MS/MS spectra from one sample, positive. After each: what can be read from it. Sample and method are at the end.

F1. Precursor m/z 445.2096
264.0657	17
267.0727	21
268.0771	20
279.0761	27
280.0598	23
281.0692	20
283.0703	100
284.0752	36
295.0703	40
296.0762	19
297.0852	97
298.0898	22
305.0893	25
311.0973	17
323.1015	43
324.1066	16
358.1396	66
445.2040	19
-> C22H29N4O6+; most likely C22H28N4O6 as [M+H]+. No structure assigned. (p = 0.96). Observed at 3.2 min.
Possible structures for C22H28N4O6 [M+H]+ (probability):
- mitoxantrone, O=C1c2c(O)ccc(O)c2C(=O)c2c(NCCNCCO)ccc(NCCNCCO)c21 0.13
- not listed 0.87

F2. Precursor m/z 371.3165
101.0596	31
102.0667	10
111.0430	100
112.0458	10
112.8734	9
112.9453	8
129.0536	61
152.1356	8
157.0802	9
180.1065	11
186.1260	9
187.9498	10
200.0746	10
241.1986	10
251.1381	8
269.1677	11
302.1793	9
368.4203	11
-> Composition C22H43O4+; not identified further. (p = 0.95). Observed at 8.0 min.

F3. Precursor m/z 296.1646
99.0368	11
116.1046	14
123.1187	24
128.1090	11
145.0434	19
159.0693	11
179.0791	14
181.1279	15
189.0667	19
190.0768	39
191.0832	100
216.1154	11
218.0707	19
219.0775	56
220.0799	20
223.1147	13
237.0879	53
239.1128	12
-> Composition C19H22NO2+; not identified further. (p = 0.99). Observed at 3.3 min.

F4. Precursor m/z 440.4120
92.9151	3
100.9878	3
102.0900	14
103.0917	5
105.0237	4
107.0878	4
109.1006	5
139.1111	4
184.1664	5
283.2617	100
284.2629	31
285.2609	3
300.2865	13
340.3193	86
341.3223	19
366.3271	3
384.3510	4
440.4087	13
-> C27H54NO3+; most likely C27H53NO3 as [M+H]+. No structure assigned. Likely class: Fatty Acyls. (p = 0.94). Observed at 6.0 min.
Possible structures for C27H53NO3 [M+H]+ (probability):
- CCCCCCCCCCCCCCCC(=O)OCCN1C(C)(C)CC(O)CC1(C)C (in silico) 0.21
- not listed 0.79

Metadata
Mass spectrometer: maXis
This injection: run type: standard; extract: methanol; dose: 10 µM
Dataset: NIH Pharmacologically Active Library
